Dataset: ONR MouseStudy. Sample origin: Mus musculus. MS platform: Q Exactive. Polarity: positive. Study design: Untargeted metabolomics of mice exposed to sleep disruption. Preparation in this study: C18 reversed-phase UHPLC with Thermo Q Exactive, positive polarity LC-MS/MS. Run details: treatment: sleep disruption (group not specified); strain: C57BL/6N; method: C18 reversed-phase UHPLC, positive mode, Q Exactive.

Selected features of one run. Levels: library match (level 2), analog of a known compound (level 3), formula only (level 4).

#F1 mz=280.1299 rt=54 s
70.0655: 127 "C4H8N+"; 72.0811: 149 "C4H10N+"; 84.0809: 193 "C5H10N+"; 86.0966: 249 "C5H12N+"; 87.0554: 189 "C3H7N2O+"; 91.0542: 70 "C7H7+"; 110.0713: 47; 116.0707: 52; 120.0808: 999 "C8H10N+"; 121.0842: 92; 129.1022: 113; 130.0862: 71 "C6H12NO2+"; 136.0619: 104; 136.0756: 51; 136.0870: 72 "C7H10N3+"; 162.0414: 70; 166.0862: 120 "C9H12NO2+"; 175.0867: 257 "C10H11N2O+"; 177.1023: 674 "C10H13N2O+"; 178.1062: 74; 200.0705: 382 "C12H10NO2+"; 201.0741: 65; 205.0974: 80; 221.0922: 191 "C11H13N2O3+"; 234.1261: 53; 245.0916: 48 "C13H13N2O3+"; 246.0759: 250; 263.1024: 111 "C13H15N2O4+"
-> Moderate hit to asparaginyl-phenylalanine, NC(=O)CC(N)C(=O)NC(Cc1ccccc1)C(=O)O; C13H17N3O4 as [M+H]+. The formula is firmer than the structure. Class: Carboxylic acids and derivatives.

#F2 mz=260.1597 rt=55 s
56.0500: 75 "C3H6N+"; 70.0654: 164 "C4H8N+"; 72.0810: 167 "C4H10N+"; 83.0605: 59 "C4H7N2+"; 84.0445: 195 "C4H6NO+"; 84.0809: 663 "C5H10N+"; 86.0965: 999 "C5H12N+"; 101.0710: 175 "C4H9N2O+"; 102.0550: 171 "C4H8NO2+"; 105.0700: 48 "C8H9+"; 110.0711: 46 "C5H8N3+"; 116.0706: 79 "C5H10NO2+"; 120.0808: 135 "C8H10N+"; 129.0658: 132 "C5H9N2O2+"; 129.1022: 138; 130.0499: 46 "C5H8NO3+"; 130.0863: 379 "C6H12NO2+"; 132.1019: 426 "C6H14NO2+"; 143.1179: 106 "C7H15N2O+"; 157.1340: 52 "C8H17N2O+"; 167.0816: 272 "C8H11N2O2+"; 189.1234: 155 "C8H17N2O3+"; 195.0765: 171; 196.1693: 87; 197.1285: 99 "C10H17N2O2+"; 215.1396: 55 "C10H19N2O3+"; 242.1507: 142 "C11H20N3O3+"; 243.1331: 62 "C11H19N2O4+"
-> Likely formula C11H21N3O4 ([M+H]+, ion C11H22N3O4+). Confidence 0.95.
Chance of each structure for C11H21N3O4 [M+H]+: 11% Ala-Gly-Ile, CCC(C)C(NC(=O)CNC(=O)C(C)N)C(=O)O | 3% Ala-Gly-Leu, CC(C)CC(NC(=O)CNC(=O)C(C)N)C(=O)O | 86% something else

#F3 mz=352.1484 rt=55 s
70.0655: 311 "C4H8N+"; 72.0811: 253 "C4H10N+"; 74.0604: 58 "C3H8NO+"; 84.0446: 144 "C4H6NO+"; 84.0809: 323 "C5H10N+"; 86.0966: 839 "C5H12N+"; 88.0394: 52 "C3H6NO2+"; 102.0550: 91 "C4H8NO2+"; 110.0714: 53 "C5H8N3+"; 116.0707: 133 "C5H10NO2+"; 120.0808: 999 "C8H10N+"; 121.0841: 90; 129.1022: 187; 130.0503: 97 "C5H8NO3+"; 130.0865: 94 "C6H12NO2+"; 132.1021: 57 "C6H14NO2+"; 136.0758: 674 "C8H10NO+"; 137.0794: 63; 148.0606: 280 "C5H10NO4+"; 177.1024: 481 "C10H13N2O+"; 178.1057: 53; 191.1181: 119 "C11H15N2O+"; 205.0814: 56 "C7H13N2O5+"; 205.0977: 119 "C11H13N2O2+"; 239.1028: 113 "C11H15N2O4+"; 249.1595: 268 "C14H21N2O2+"; 330.0326: 62; 335.1263: 75
-> Likely formula C16H21N3O6 ([M+H]+, ion C16H22N3O6+). Confidence 0.98.
Chance of each structure for C16H21N3O6 [M+H]+: 6% Gly-Phe-Glu, NCC(=O)NC(Cc1ccccc1)C(=O)NC(CCC(=O)O)C(=O)O | 5% Phe-Gly-Glu, NC(Cc1ccccc1)C(=O)NCC(=O)NC(CCC(=O)O)C(=O)O | 89% something else

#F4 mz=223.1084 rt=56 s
120.0807: 999 "C8H10N+ phenylalanine immonium"; 121.0841: 92; 146.0634: 56; 149.0597: 23 "C9H9O2+ (piece *C(Cc1ccccc1)C(=O)O)"; 166.0863: 573 "C9H12NO2+ (piece *NC(Cc1ccccc1)C(=O)O)"; 167.0898: 62; 177.1022: 200 "C10H13N2O+"; 178.1060: 24; 223.1083: 27 "precursor"
-> C11H14N2O3, seen as [M+H]+. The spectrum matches Glycyl-L-phenylalanine, NCC(=O)NC(Cc1ccccc1)C(=O)O (MSI level 2).

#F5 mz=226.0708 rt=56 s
69.0702: 154 "C5H9+"; 70.0654: 999 "C4H8N+"; 84.0809: 517; 86.0965: 514; 94.0289: 148 "C5H4NO+"; 94.0651: 544 "C6H8N+"; 95.0604: 150; 101.0597: 146 "C5H9O2+"; 116.0707: 458; 120.0808: 862 "C8H10N+"; 121.0841: 277; 122.0876: 217; 126.0550: 388 "C6H8NO2+"; 136.0758: 242 "C8H10NO+"; 137.0708: 570; 152.0706: 340 "C8H10NO2+"; 161.1074: 229; 166.0491: 284 "C8H8NO3+"; 166.0860: 155; 168.0914: 310; 180.0654: 905 "C9H10NO3+"; 182.0812: 288 "C9H12NO3+"; 183.0761: 203; 207.1130: 644; 208.0599: 191 "C10H10NO4+"; 208.0971: 151; 209.1293: 286; 226.0712: 720 "precursor"
-> Likely formula C10H11NO5 ([M+H]+, ion C10H12NO5+). Confidence 0.91.

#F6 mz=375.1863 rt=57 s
70.0655: 277 "C4H8N+"; 72.0811: 252 "C4H10N+"; 74.0603: 133 "C3H8NO+"; 84.0445: 381 "C4H6NO+"; 84.0810: 343 "C5H10N+"; 86.0966: 999 "C5H12N+"; 87.0554: 205 "C3H7N2O+"; 88.0395: 95 "C3H6NO2+"; 101.0710: 92 "C4H9N2O+"; 102.0551: 451 "C4H8NO2+"; 115.0505: 150 "C4H7N2O2+"; 116.0706: 235 "C5H10NO2+"; 129.0659: 118 "C5H9N2O2+"; 129.1024: 232; 130.0500: 157 "C5H8NO3+"; 132.1019: 352 "C6H14NO2+"; 143.1178: 111 "C7H15N2O+"; 147.0763: 115 "C5H11N2O3+"; 181.0605: 104 "C8H9N2O3+"; 192.0512: 236 "C6H10NO6+"; 197.1294: 92 "C10H17N2O2+"; 199.0716: 119 "C8H11N2O4+"; 201.1233: 114 "C9H17N2O3+"; 216.0978: 181 "C8H14N3O4+"; 226.0828: 176 "C9H12N3O4+"; 243.1331: 161 "C11H19N2O4+"; 244.0918: 190 "C9H14N3O5+"; 357.0971: 80
-> Likely formula C15H26N4O7 ([M+H]+, ion C15H27N4O7+). Confidence 0.95.
Chance of each structure for C15H26N4O7 [M+H]+: 9% Asn-Glu-Ile, CCC(C)C(NC(=O)C(CCC(=O)O)NC(=O)C(N)CC(N)=O)C(=O)O | 6% Asn-Glu-Leu, CC(C)CC(NC(=O)C(CCC(=O)O)NC(=O)C(N)CC(N)=O)C(=O)O | 85% something else

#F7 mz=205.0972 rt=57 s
118.0650: 83 "C8H8N+"; 132.0807: 46 "C9H10N+"; 144.0808: 127 "C10H10N+"; 146.0600: 797 "C9H8NO+"; 147.0635: 87; 159.0917: 87 "C10H11N2+"; 170.0600: 43 "C11H8NO+"; 188.0705: 999 "C11H10NO2+"; 189.0739: 139
-> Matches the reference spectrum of Tryptophan. Formula C11H12N2O2, ion [M+H]+, structure NC(Cc1c[nH]c2ccccc12)C(=O)O. Alternative with the same formula: O=C(O)CNCc1c[nH]c2ccccc12.

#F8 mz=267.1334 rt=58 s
56.0501: 106 "C3H6N+"; 58.0657: 42 "C3H8N+"; 70.0655: 99 "C4H8N+"; 72.0811: 223 "C4H10N+"; 74.0604: 999 "C3H8NO+"; 84.0446: 55 "C4H6NO+"; 84.0810: 178 "C5H10N+"; 86.0966: 183 "C5H12N+"; 95.0605: 42; 110.0714: 40; 112.0870: 228; 120.0445: 42; 120.0808: 567 "C8H10N+"; 122.0713: 42; 128.1069: 46; 129.1022: 165; 130.0862: 46 "C6H12NO2+"; 136.0756: 124 "C8H10NO+"; 137.0600: 47 "C8H9O2+"; 166.0864: 554 "C9H12NO2+"; 167.0900: 54; 167.1156: 298; 193.1336: 46; 209.1286: 49; 221.1288: 102 "C12H17N2O2+"; 249.1244: 63 "C13H17N2O3+"; 250.1441: 52; 267.1328: 453 "precursor"
-> [M+H]+ of C13H18N2O4. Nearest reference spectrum H-Thr-Phe-OH, C(=O)(NC(Cc1ccccc1)C(=O)O)C(N)C(C)O; the fit is partial, so an isomer is as likely.

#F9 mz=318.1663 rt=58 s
70.0655: 126 "C4H8N+"; 72.0811: 309 "C4H10N+"; 84.0445: 195 "C4H6NO+"; 84.0809: 130 "C5H10N+"; 86.0966: 999 "C5H12N+"; 87.0997: 70; 88.0394: 56 "C3H6NO2+"; 96.0444: 78 "C5H6NO+"; 101.0711: 68 "C4H9N2O+"; 102.0550: 214 "C4H8NO2+"; 114.0550: 70 "C5H8NO2+"; 115.0868: 71 "C5H11N2O+"; 116.0707: 117 "C5H10NO2+"; 124.0394: 138 "C6H6NO2+"; 129.1023: 117; 130.0502: 75 "C5H8NO3+"; 132.1020: 759 "C6H14NO2+"; 133.1052: 55; 141.0659: 894 "C6H9N2O2+"; 143.1180: 260 "C7H15N2O+"; 159.0767: 863 "C6H11N2O3+"; 160.0803: 56; 173.1285: 317 "C8H17N2O2+"; 187.0714: 631 "C7H11N2O4+"; 188.0732: 84; 189.1234: 197 "C8H17N2O3+"; 201.1233: 166 "C9H17N2O3+"; 247.1286: 87 "C10H19N2O5+"
-> Likely formula C13H23N3O6 ([M+H]+, ion C13H24N3O6+). Confidence 1.00.

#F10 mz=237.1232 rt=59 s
70.0654: 80 "C4H8N+"; 72.0811: 78 "C4H10N+"; 84.0445: 30; 84.0809: 118 "C5H10N+"; 86.0966: 120 "C5H12N+"; 114.0551: 31; 116.0707: 42 "C5H10NO2+"; 120.0808: 861 "C8H10N+"; 121.0841: 69; 129.1022: 82; 132.0808: 238 "C9H10N+"; 133.0843: 23; 136.0757: 31; 142.0498: 68 "C6H8NO3+"; 146.0599: 55 "C9H8NO+"; 147.0683: 44; 148.0757: 63 "C9H10NO+"; 149.0598: 37; 164.0704: 29; 166.0864: 999 "C9H12NO2+"; 167.0900: 96; 178.0862: 78 "C10H12NO2+"; 190.1225: 34; 191.1174: 53 "C11H15N2O+"; 192.0655: 725 "C10H10NO3+"; 192.1018: 253 "C11H14NO2+"; 221.1287: 65; 237.1234: 83 "precursor"
-> Ion formula C12H17N2O3+; adduct and structure open. Class: Carboxylic acids and derivatives. Confidence 1.00.

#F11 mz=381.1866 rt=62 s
60.0449: 440 "C2H6NO+"; 70.0655: 715 "C4H8N+"; 72.0811: 463 "C4H10N+"; 74.0603: 271 "C3H8NO+"; 84.0445: 371 "C4H6NO+"; 84.0809: 576 "C5H10N+"; 85.0285: 197 "C4H5O2+"; 86.0966: 999 "C5H12N+"; 101.0710: 176 "C4H9N2O+"; 102.0551: 625 "C4H8NO2+"; 105.0658: 211 "C3H9N2O2+"; 110.0715: 157; 116.0706: 827 "C5H10NO2+"; 120.0807: 756 "C8H10N+"; 129.1023: 463; 132.1019: 734 "C6H14NO2+"; 136.0757: 542 "C8H10NO+"; 173.1286: 819 "C8H17N2O2+"; 197.1283: 560 "C10H17N2O2+"; 201.1227: 272 "C9H17N2O3+"; 210.1604: 227; 216.0984: 155; 219.1339: 839 "C9H19N2O4+"; 237.1230: 502 "C12H17N2O3+"; 238.1553: 287 "C14H22O3+•"; 243.1337: 513 "C11H19N2O4+"; 261.1445: 508 "C11H21N2O5+"; 297.1446: 209 "C14H21N2O5+"
-> Likely formula C15H28N2O9 ([M+H]+, ion C15H29N2O9+). Class: Carboxylic acids and derivatives. Confidence 0.96.

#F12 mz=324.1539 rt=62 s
60.0561: 396; 69.0702: 81 "C5H9+"; 70.0655: 526 "C4H8N+"; 72.0811: 485 "C4H10N+"; 74.0604: 163 "C3H8NO+"; 84.0446: 180 "C4H6NO+"; 84.0810: 741 "C5H10N+"; 86.0966: 647 "C5H12N+"; 88.0392: 108 "C3H6NO2+"; 96.0445: 90 "C5H6NO+"; 102.0550: 159 "C4H8NO2+"; 110.0713: 116 "C5H8N3+"; 116.0705: 235 "C5H10NO2+"; 120.0556: 100 "C6H6N3+"; 120.0809: 884 "C8H10N+"; 121.0844: 91; 127.0869: 122 "C6H11N2O+"; 129.1022: 553; 130.0499: 85 "C5H8NO3+"; 130.0864: 143 "C6H12NO2+"; 136.0752: 133 "C8H10NO+"; 166.0612: 999 "C7H8N3O2+"; 177.1024: 479 "C10H13N2O+"; 205.0975: 85 "C11H13N2O2+"; 207.1132: 207 "C11H15N2O2+"; 261.1236: 130 "C14H17N2O3+"; 306.1433: 108 "C15H20N3O4+"; 324.1505: 287
-> Likely formula C15H21N3O5 ([M+H]+, ion C15H22N3O5+). Confidence 0.99.
Chance of each structure for C15H21N3O5 [M+H]+: 10% Gly-Phe-Thr, CC(O)C(NC(=O)C(Cc1ccccc1)NC(=O)CN)C(=O)O | 90% something else
